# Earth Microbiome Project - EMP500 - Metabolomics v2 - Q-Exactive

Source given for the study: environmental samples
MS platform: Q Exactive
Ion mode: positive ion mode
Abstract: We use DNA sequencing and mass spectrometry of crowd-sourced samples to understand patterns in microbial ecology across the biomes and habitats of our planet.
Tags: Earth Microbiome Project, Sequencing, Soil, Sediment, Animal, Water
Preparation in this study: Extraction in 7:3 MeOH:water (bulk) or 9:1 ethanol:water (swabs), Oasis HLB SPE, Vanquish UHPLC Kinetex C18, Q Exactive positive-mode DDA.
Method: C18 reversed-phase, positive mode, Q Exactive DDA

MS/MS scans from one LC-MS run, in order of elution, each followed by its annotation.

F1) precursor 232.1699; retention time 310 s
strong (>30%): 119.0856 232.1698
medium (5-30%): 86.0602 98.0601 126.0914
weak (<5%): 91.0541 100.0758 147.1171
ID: Ion formula C15H22NO+; adduct and structure open. Likely class: Benzene and substituted derivatives. Confidence 1.00.
Fragment ions: m/z 86.0602 C4H8NO+ (loss of C11H14); m/z 91.0541 C7H7+ (loss of C8H15NO); m/z 98.0601 C5H8NO+ (loss of C10H14); m/z 100.0758 C5H10NO+ (loss of C10H12); m/z 119.0856 C9H11+ (loss of C6H11NO); m/z 126.0914 C7H12NO+ (loss of C8H10); m/z 147.1171 C11H15+ (loss of C4H7NO); m/z 232.1698 C15H22NO+ (precursor)

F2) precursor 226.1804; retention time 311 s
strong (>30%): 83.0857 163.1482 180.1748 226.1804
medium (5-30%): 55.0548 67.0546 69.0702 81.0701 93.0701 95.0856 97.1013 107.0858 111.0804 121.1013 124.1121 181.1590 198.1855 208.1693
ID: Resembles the [M+H-H2O]+ spectrum of FA 13:1;O2 (m/z 227.1642); the precursor differs by +HN -O. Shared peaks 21, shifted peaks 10. That gives C13H24NO2+. Most simply O replaced by NH (such as acid to amide), position undetermined. The formula is firmer than the structure.
Fragment ions: m/z 55.0548 C4H7+ (loss of C9H17NO2); m/z 67.0546 C5H7+ (loss of C8H17NO2); m/z 69.0702 C5H9+ (loss of C8H15NO2); m/z 81.0701 C6H9+ (loss of C7H15NO2); m/z 83.0857 C6H11+ (loss of C7H13NO2); m/z 93.0701 C7H9+ (loss of C6H15NO2); m/z 95.0856 C7H11+ (loss of C6H13NO2); m/z 97.1013 C7H13+ (loss of C6H11NO2); m/z 107.0858 C8H11+ (loss of C5H13NO2); m/z 111.0804 C7H11O+ (loss of C6H13NO); m/z 121.1013 C9H13+ (loss of C4H11NO2); m/z 124.1121 C8H14N+ (loss of C5H10O2); m/z 163.1482 C12H19+ (loss of CH5NO2); m/z 180.1748 C12H22N+ (loss of CH2O2); m/z 181.1590 C12H21O+ (loss of CH3NO); m/z 226.1804 C13H24NO2+ (precursor)

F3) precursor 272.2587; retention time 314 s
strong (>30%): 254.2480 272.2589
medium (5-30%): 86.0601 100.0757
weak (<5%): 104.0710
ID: Ion C16H34NO2+, likely [M+H]+ of C16H33NO2; structure open. Confidence 0.80.
Fragment ions: m/z 86.0601 C4H8NO+ (loss of C12H26O); m/z 100.0757 C5H10NO+ (loss of C11H24O); m/z 104.0710 C4H10NO2+ (loss of C12H24); m/z 254.2480 C16H32NO+ (loss of H2O); m/z 272.2589 C16H34NO2+ (precursor)
Candidates for C16H33NO2 [M+H]+, with the chance of each: CCCCCCCCCCCCN1CCOC(O)C1 (in silico) (0.11); something else (0.89)

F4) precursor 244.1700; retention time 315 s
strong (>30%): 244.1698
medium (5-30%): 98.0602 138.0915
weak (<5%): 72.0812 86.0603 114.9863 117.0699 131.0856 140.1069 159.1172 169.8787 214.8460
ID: Best ion formula, uncertain: C16H22NO+. Confidence 0.88.
Fragment ions: m/z 72.0812 C4H10N+ (loss of C12H12O); m/z 86.0603 C4H8NO+ (loss of C12H14); m/z 98.0602 C5H8NO+ (loss of C11H14); m/z 117.0699 C9H9+ (loss of C7H13NO); m/z 131.0856 C10H11+ (loss of C6H11NO); m/z 138.0915 C8H12NO+ (loss of C8H10); m/z 140.1069 C8H14NO+ (loss of C8H8); m/z 159.1172 C12H15+ (loss of C4H7NO); m/z 244.1698 C16H22NO+ (precursor)

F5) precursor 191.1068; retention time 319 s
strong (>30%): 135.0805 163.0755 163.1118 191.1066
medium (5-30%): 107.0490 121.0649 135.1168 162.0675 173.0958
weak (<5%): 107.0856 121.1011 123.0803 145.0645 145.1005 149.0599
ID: Ion formula C12H15O2+; adduct and structure open. Confidence 1.00.
Fragment ions: m/z 107.0490 C7H7O+ (loss of C5H8O); m/z 107.0856 C8H11+ (loss of C4H4O2); m/z 121.0649 C8H9O+ (loss of C4H6O); m/z 121.1011 C9H13+ (loss of C3H2O2); m/z 123.0803 C8H11O+ (loss of C4H4O); m/z 135.0805 C9H11O+ (loss of C3H4O); m/z 135.1168 C10H15+ (loss of C2O2); m/z 145.0645 C10H9O+ (loss of C2H6O); m/z 145.1005 C11H13+ (loss of CH2O2); m/z 149.0599 C9H9O2+ (loss of C3H6); m/z 162.0675 C10H10O2+•; m/z 163.0755 C10H11O2+ (loss of C2H4); m/z 163.1118 C11H15O+ (loss of CO); m/z 173.0958 C12H13O+ (loss of H2O); m/z 191.1066 C12H15O2+ (precursor)
Candidates for C12H14O2 [M+H]+, with the chance of each: 5-ethyl-3,3-dimethyl-1-benzofuran-2-one, CCc1ccc2c(c1)C(C)(C)C(=O)O2 (0.11); something else (0.89)

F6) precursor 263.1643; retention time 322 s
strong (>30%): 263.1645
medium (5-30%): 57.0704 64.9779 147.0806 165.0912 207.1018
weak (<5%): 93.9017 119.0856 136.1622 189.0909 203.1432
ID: Ion formula C16H23O3+; adduct and structure open. Confidence 1.00.
Fragment ions: m/z 57.0704 C4H9+; m/z 119.0856 C9H11+ (loss of C7H12O3); m/z 147.0806 C10H11O+ (loss of C6H12O2); m/z 165.0912 C10H13O2+ (loss of C6H10O); m/z 189.0909 C12H13O2+ (loss of C4H10O); m/z 203.1432 C14H19O+ (loss of C2H4O2); m/z 207.1018 C12H15O3+ (loss of C4H8); m/z 263.1645 C16H23O3+ (precursor)

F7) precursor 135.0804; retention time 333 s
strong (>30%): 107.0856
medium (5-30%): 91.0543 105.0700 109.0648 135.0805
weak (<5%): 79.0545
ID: Ion formula C9H11O+; adduct and structure open. Likely class: Benzene and substituted derivatives. Confidence 1.00.
Fragment ions: m/z 79.0545 C6H7+ (loss of C3H4O); m/z 91.0543 C7H7+ (loss of C2H4O); m/z 105.0700 C8H9+ (loss of CH2O); m/z 107.0856 C8H11+ (loss of CO); m/z 109.0648 C7H9O+ (loss of C2H2); m/z 135.0805 C9H11O+ (precursor)

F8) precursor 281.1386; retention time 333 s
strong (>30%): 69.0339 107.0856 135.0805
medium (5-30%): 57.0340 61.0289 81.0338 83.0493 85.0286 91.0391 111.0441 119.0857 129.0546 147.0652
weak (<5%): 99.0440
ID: Ion formula C15H21O5+; adduct and structure open. Confidence 1.00.
Fragment ions: m/z 57.0340 C3H5O+; m/z 61.0289 C2H5O2+; m/z 69.0339 C4H5O+; m/z 81.0338 C5H5O+; m/z 83.0493 C5H7O+ (loss of C10H14O4); m/z 85.0286 C4H5O2+ (loss of C11H16O3); m/z 91.0391 C3H7O3+ (loss of C12H14O2); m/z 99.0440 C5H7O2+ (loss of C10H14O3); m/z 107.0856 C8H11+ (loss of C7H10O5); m/z 111.0441 C6H7O2+ (loss of C9H14O3); m/z 119.0857 C9H11+ (loss of C6H10O5); m/z 129.0546 C6H9O3+ (loss of C9H12O2); m/z 135.0805 C9H11O+ (loss of C6H10O4); m/z 147.0652 C6H11O4+ (loss of C9H10O)
Candidates for C15H22O6 [M+H-H2O]+, with the chance of each: Cc1ccc(C2OC(CO)C(O)C(C(O)CO)O2)cc1C (0.27); Cc1ccc(C2OCC(O)C(C(O)C(O)CO)O2)cc1C (0.09); Cc1ccc(C2OCC(O)C(C(O)C(O)CO)O2)c(C)c1 (0.07); something else (0.57)

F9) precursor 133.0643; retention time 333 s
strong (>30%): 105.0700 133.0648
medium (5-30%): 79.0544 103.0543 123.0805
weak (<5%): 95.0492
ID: Ion formula C9H9O+; adduct and structure open. Likely class: Benzene and substituted derivatives. Confidence 1.00.
Fragment ions: m/z 79.0544 C6H7+ (loss of C3H2O); m/z 95.0492 C6H7O+ (loss of C3H2); m/z 103.0543 C8H7+ (loss of CH2O); m/z 105.0700 C8H9+ (loss of CO); m/z 133.0648 C9H9O+ (precursor)

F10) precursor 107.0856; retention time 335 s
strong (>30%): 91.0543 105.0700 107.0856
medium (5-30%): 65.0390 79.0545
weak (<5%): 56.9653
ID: Ion formula C8H11+; adduct and structure open. Confidence 1.00.
Fragment ions: m/z 65.0390 C5H5+ (loss of C3H6); m/z 79.0545 C6H7+ (loss of C2H4); m/z 91.0543 C7H7+ (loss of CH4); m/z 107.0856 C8H11+ (precursor)

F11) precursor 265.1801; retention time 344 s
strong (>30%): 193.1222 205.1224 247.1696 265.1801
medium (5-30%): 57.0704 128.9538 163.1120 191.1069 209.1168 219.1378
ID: Ion formula C16H25O3+; adduct and structure open. Confidence 0.99.
Fragment ions: m/z 57.0704 C4H9+; m/z 163.1120 C11H15O+ (loss of C5H10O2); m/z 191.1069 C12H15O2+ (loss of C4H10O); m/z 193.1222 C12H17O2+ (loss of C4H8O); m/z 205.1224 C13H17O2+ (loss of C3H8O); m/z 209.1168 C12H17O3+ (loss of C4H8); m/z 219.1378 C14H19O2+ (loss of C2H6O); m/z 247.1696 C16H23O2+ (loss of H2O); m/z 265.1801 C16H25O3+ (precursor)

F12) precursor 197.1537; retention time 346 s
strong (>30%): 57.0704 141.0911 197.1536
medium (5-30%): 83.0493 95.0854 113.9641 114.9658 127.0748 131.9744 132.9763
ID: Ion C12H21O2+, likely [M+H]+ of C12H20O2; structure open. Confidence 0.96.
Fragment ions: m/z 57.0704 C4H9+ (loss of C8H12O2); m/z 83.0493 C5H7O+ (loss of C7H14O); m/z 95.0854 C7H11+ (loss of C5H10O2); m/z 127.0748 C7H11O2+ (loss of C5H10); m/z 141.0911 C8H13O2+ (loss of C4H8); m/z 197.1536 C12H21O2+ (precursor)
Candidates for C12H20O2 [M+H]+, with the chance of each: 2-tert-butyl-5,5-dimethylcyclohexane-1,3-dione, CC1(C)CC(=O)C(C(C)(C)C)C(=O)C1 (0.44); 5,5-dimethyl-3-(2-methylpropoxy)cyclohex-2-en-1-one, CC(C)COC1=CC(=O)CC(C)(C)C1 (0.06); something else (0.50)

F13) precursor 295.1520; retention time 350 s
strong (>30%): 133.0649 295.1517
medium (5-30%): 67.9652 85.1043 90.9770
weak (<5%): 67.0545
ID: No confident match or formula.

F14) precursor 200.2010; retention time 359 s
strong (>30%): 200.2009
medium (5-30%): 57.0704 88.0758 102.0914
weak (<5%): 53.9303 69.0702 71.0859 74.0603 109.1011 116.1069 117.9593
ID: Ion C12H26NO+, likely [M+H]+ of C12H25NO; structure open. Likely class: Fatty Acyls. Confidence 0.98.
Fragment ions: m/z 57.0704 C4H9+ (loss of C8H17NO); m/z 69.0702 C5H9+ (loss of C7H17NO); m/z 71.0859 C5H11+ (loss of C7H15NO); m/z 74.0603 C3H8NO+ (loss of C9H18); m/z 88.0758 C4H10NO+ (loss of C8H16); m/z 102.0914 C5H12NO+ (loss of C7H14); m/z 109.1011 C8H13+ (loss of C4H13NO); m/z 116.1069 C6H14NO+ (loss of C6H12); m/z 200.2009 C12H26NO+ (precursor)
Candidates for C12H25NO [M+H]+, with the chance of each: Dodecanamide, CCCCCCCCCCCC(N)=O (0.38); N,N-Dimethyldecanamide, CCCCCCCCCC(=O)N(C)C (0.06); something else (0.56)

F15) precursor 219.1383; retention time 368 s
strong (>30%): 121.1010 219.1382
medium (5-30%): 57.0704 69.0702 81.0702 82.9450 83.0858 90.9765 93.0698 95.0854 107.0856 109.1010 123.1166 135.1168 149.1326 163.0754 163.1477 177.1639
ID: Ion formula C14H19O2+; adduct and structure open. Confidence 0.99.
Fragment ions: m/z 57.0704 C4H9+ (loss of C10H10O2); m/z 69.0702 C5H9+ (loss of C9H10O2); m/z 81.0702 C6H9+ (loss of C8H10O2); m/z 83.0858 C6H11+ (loss of C8H8O2); m/z 93.0698 C7H9+ (loss of C7H10O2); m/z 95.0854 C7H11+ (loss of C7H8O2); m/z 107.0856 C8H11+ (loss of C6H8O2); m/z 109.1010 C8H13+ (loss of C6H6O2); m/z 121.1010 C9H13+ (loss of C5H6O2); m/z 123.1166 C9H15+ (loss of C5H4O2); m/z 135.1168 C10H15+ (loss of C4H4O2); m/z 149.1326 C11H17+ (loss of C3H2O2); m/z 163.0754 C10H11O2+ (loss of C4H8); m/z 163.1477 C12H19+ (loss of C2O2); m/z 219.1382 C14H19O2+ (precursor)

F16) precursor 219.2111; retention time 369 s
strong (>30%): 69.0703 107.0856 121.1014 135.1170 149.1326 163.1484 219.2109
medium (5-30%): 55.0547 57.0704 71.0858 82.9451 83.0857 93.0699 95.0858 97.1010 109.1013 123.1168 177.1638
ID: Ion formula C16H27+; adduct and structure open. Confidence 1.00.
Fragment ions: m/z 55.0547 C4H7+ (loss of C12H20); m/z 57.0704 C4H9+ (loss of C12H18); m/z 69.0703 C5H9+ (loss of C11H18); m/z 71.0858 C5H11+ (loss of C11H16); m/z 83.0857 C6H11+ (loss of C10H16); m/z 93.0699 C7H9+ (loss of C9H18); m/z 95.0858 C7H11+ (loss of C9H16); m/z 97.1010 C7H13+ (loss of C9H14); m/z 107.0856 C8H11+ (loss of C8H16); m/z 109.1013 C8H13+ (loss of C8H14); m/z 121.1014 C9H13+ (loss of C7H14); m/z 123.1168 C9H15+ (loss of C7H12); m/z 135.1170 C10H15+ (loss of C6H12); m/z 149.1326 C11H17+ (loss of C5H10); m/z 163.1484 C12H19+ (loss of C4H8); m/z 177.1638 C13H21+ (loss of C3H6); m/z 219.2109 C16H27+ (precursor)

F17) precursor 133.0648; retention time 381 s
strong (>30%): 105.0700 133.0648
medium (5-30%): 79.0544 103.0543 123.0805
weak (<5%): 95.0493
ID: Ion formula C9H9O+; adduct and structure open. Likely class: Benzene and substituted derivatives. Confidence 1.00.
Fragment ions: m/z 79.0544 C6H7+ (loss of C3H2O); m/z 95.0493 C6H7O+ (loss of C3H2); m/z 103.0543 C8H7+ (loss of CH2O); m/z 105.0700 C8H9+ (loss of CO); m/z 133.0648 C9H9O+ (precursor)

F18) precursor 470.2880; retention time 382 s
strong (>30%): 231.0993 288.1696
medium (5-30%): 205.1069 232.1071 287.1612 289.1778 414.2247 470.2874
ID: Unknown.

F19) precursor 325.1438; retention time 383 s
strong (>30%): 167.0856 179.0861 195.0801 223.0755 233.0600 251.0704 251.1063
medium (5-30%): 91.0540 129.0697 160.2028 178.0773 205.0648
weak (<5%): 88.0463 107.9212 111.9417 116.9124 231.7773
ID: Ion formula C20H21O4+; adduct and structure open. Confidence 0.99.
Fragment ions: m/z 91.0540 C7H7+; m/z 129.0697 C10H9+ (loss of C10H12O4); m/z 167.0856 C13H11+ (loss of C7H10O4); m/z 179.0861 C14H11+ (loss of C6H10O4); m/z 195.0801 C14H11O+ (loss of C6H10O3); m/z 205.0648 C15H9O+ (loss of C5H12O3); m/z 223.0755 C15H11O2+ (loss of C5H10O2); m/z 251.0704 C16H11O3+ (loss of C4H10O); m/z 251.1063 C17H15O2+ (loss of C3H6O2)

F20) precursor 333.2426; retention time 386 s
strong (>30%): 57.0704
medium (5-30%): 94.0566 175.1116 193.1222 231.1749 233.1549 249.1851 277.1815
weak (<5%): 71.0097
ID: Ion formula C21H33O3+; adduct and structure open. Confidence 1.00.
Fragment ions: m/z 57.0704 C4H9+; m/z 175.1116 C12H15O+ (loss of C9H18O2); m/z 193.1222 C12H17O2+ (loss of C9H16O); m/z 231.1749 C16H23O+ (loss of C5H10O2); m/z 249.1851 C16H25O2+ (loss of C5H8O)

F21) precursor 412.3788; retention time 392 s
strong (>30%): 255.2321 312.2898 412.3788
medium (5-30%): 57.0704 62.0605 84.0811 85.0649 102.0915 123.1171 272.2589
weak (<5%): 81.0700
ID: Ion C25H50NO3+, likely [M+H]+ of C25H49NO3; structure open. Likely class: Fatty Acyls. Confidence 0.90.
Fragment ions: m/z 57.0704 C4H9+; m/z 62.0605 C2H8NO+; m/z 81.0700 C6H9+; m/z 84.0811 C5H10N+; m/z 85.0649 C5H9O+; m/z 102.0915 C5H12NO+; m/z 123.1171 C9H15+; m/z 255.2321 C16H31O2+ (loss of C9H19NO); m/z 272.2589 C16H34NO2+ (loss of C9H16O); m/z 312.2898 C19H38NO2+ (loss of C6H12O); m/z 412.3788 C25H50NO3+ (precursor)
Candidates for C25H49NO3 [M+H]+, with the chance of each: CCCCCCCCCCCCCC(=O)OCCN1C(C)(C)CC(O)CC1(C)C (in silico) (0.18); something else (0.82)

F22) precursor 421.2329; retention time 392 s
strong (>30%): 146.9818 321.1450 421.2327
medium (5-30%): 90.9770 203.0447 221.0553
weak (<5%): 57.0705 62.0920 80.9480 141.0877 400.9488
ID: Ion C18H39NaO7P+, likely [M+Na]+ of C18H39O7P; structure open. Likely class: Organic phosphoric acids and derivatives. Confidence 0.99.
Fragment ions: m/z 57.0705 C4H9+; m/z 146.9818 C2H5NaO4P+; m/z 203.0447 C6H13NaO4P+; m/z 221.0553 C6H15NaO5P+; m/z 321.1450 C12H27NaO6P+ (loss of C6H12O); m/z 421.2327 C18H39NaO7P+ (precursor)
Candidates for C18H39O7P [M+Na]+, with the chance of each: Tri(butoxyethyl)phosphate, CCCCOCCOP(=O)(OCCOCCCC)OCCOCCCC (0.17); something else (0.83)

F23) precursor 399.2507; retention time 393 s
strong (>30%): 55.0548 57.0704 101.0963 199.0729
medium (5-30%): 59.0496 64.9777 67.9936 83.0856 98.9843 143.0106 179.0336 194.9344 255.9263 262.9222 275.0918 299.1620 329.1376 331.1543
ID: Tri(butoxyethyl)phosphate, CCCCOCCOP(=O)(OCCOCCCC)OCCOCCCC; C18H39O7P, [M+H]+. No standard was run. Likely class: Organic phosphoric acids and derivatives. Confidence 0.93.
Fragment ions: m/z 55.0548 C4H7+; m/z 57.0704 C4H9+ from *CCCC; m/z 59.0496 C3H7O+; m/z 83.0856 C6H11+; m/z 98.9843 H4O4P+; m/z 101.0963 C6H13O+ from *CCOCCCC; m/z 143.0106 C2H8O5P+; m/z 199.0729 C6H16O5P+; m/z 299.1620 C12H28O6P+ from *OP(=O)(OCCOCCCC)OCCOCCCC
Candidates for C18H39O7P [M+H]+, with the chance of each: Tri(butoxyethyl)phosphate, CCCCOCCOP(=O)(OCCOCCCC)OCCOCCCC (0.93); something else (0.07)

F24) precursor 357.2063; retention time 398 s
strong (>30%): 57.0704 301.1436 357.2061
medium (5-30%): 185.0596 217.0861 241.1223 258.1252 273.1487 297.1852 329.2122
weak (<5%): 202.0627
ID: Ion formula C22H29O4+; adduct and structure open. Confidence 1.00.
Fragment ions: m/z 57.0704 C4H9+; m/z 185.0596 C12H9O2+ (loss of C10H20O2); m/z 217.0861 C13H13O3+ (loss of C9H16O); m/z 241.1223 C16H17O2+ (loss of C6H12O2); m/z 258.1252 C16H18O3+•; m/z 273.1487 C17H21O3+ (loss of C5H8O); m/z 297.1852 C20H25O2+ (loss of C2H4O2); m/z 301.1436 C18H21O4+ (loss of C4H8); m/z 329.2122 C21H29O3+ (loss of CO); m/z 357.2061 C22H29O4+ (precursor)

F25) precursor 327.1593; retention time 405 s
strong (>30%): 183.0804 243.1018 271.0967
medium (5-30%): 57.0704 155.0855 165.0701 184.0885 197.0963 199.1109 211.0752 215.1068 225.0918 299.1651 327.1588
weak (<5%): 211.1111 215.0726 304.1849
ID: Ion formula C20H23O4+; adduct and structure open. Confidence 0.99.
Fragment ions: m/z 57.0704 C4H9+; m/z 155.0855 C12H11+ (loss of C8H12O4); m/z 165.0701 C13H9+ (loss of C7H14O4); m/z 183.0804 C13H11O+ (loss of C7H12O3); m/z 184.0885 C13H12O+•; m/z 197.0963 C14H13O+ (loss of C6H10O3); m/z 211.0752 C14H11O2+ (loss of C6H12O2); m/z 211.1111 C15H15O+ (loss of C5H8O3); m/z 215.1068 C14H15O2+ (loss of C6H8O2); m/z 225.0918 C15H13O2+ (loss of C5H10O2); m/z 243.1018 C15H15O3+ (loss of C5H8O); m/z 271.0967 C16H15O4+ (loss of C4H8); m/z 299.1651 C19H23O3+ (loss of CO); m/z 327.1588 C20H23O4+ (precursor)

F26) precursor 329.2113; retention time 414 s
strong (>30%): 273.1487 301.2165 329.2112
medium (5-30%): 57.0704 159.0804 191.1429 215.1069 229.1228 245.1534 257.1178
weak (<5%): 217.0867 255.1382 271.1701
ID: Ion formula C21H29O3+; adduct and structure open. Confidence 1.00.
Fragment ions: m/z 57.0704 C4H9+; m/z 159.0804 C11H11O+ (loss of C10H18O2); m/z 191.1429 C13H19O+ (loss of C8H10O2); m/z 215.1069 C14H15O2+ (loss of C7H14O); m/z 217.0867 C13H13O3+ (loss of C8H16); m/z 229.1228 C15H17O2+ (loss of C6H12O); m/z 245.1534 C16H21O2+ (loss of C5H8O); m/z 255.1382 C17H19O2+ (loss of C4H10O); m/z 257.1178 C16H17O3+ (loss of C5H12); m/z 271.1701 C18H23O2+ (loss of C3H6O); m/z 273.1487 C17H21O3+ (loss of C4H8); m/z 301.2165 C20H29O2+ (loss of CO); m/z 329.2112 C21H29O3+ (precursor)

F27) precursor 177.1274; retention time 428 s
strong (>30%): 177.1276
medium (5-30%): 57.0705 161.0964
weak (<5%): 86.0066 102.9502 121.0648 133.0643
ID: Ion C12H17O+, likely [M+H]+ of C12H16O; structure open. Confidence 0.98.
Fragment ions: m/z 57.0705 C4H9+ (loss of C8H8O); m/z 121.0648 C8H9O+ (loss of C4H8); m/z 133.0643 C9H9O+ (loss of C3H8); m/z 161.0964 C11H13O+ (loss of CH4); m/z 177.1276 C12H17O+ (precursor)
Candidates for C12H16O [M+H]+, with the chance of each: 1-(4-tert-butylphenyl)ethanone, CC(=O)c1ccc(C(C)(C)C)cc1 (0.46); 1-(4-butylphenyl)ethanone, CCCCc1ccc(C(C)=O)cc1 (0.04); something else (0.50)

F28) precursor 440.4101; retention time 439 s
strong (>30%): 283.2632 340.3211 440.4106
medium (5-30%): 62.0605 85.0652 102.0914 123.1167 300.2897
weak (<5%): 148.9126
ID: Ion C27H54NO3+, likely [M+H]+ of C27H53NO3; structure open. Likely class: Fatty Acyls. Confidence 0.98.
Fragment ions: m/z 62.0605 C2H8NO+; m/z 85.0652 C5H9O+; m/z 102.0914 C5H12NO+; m/z 123.1167 C9H15+; m/z 283.2632 C18H35O2+ (loss of C9H19NO); m/z 300.2897 C18H38NO2+ (loss of C9H16O); m/z 340.3211 C21H42NO2+ (loss of C6H12O); m/z 440.4106 C27H54NO3+ (precursor)
Candidates for C27H53NO3 [M+H]+, with the chance of each: CCCCCCCCCCCCCCCC(=O)OCCN1C(C)(C)CC(O)CC1(C)C (in silico) (0.20); something else (0.80)

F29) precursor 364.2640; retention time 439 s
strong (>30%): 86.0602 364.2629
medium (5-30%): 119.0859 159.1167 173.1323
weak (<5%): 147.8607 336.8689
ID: Ion formula C25H34NO+; adduct and structure open. Confidence 0.96.
Fragment ions: m/z 86.0602 C4H8NO+; m/z 119.0859 C9H11+; m/z 159.1167 C12H15+; m/z 173.1323 C13H17+ (loss of C12H17NO); m/z 364.2629 C25H34NO+ (precursor)
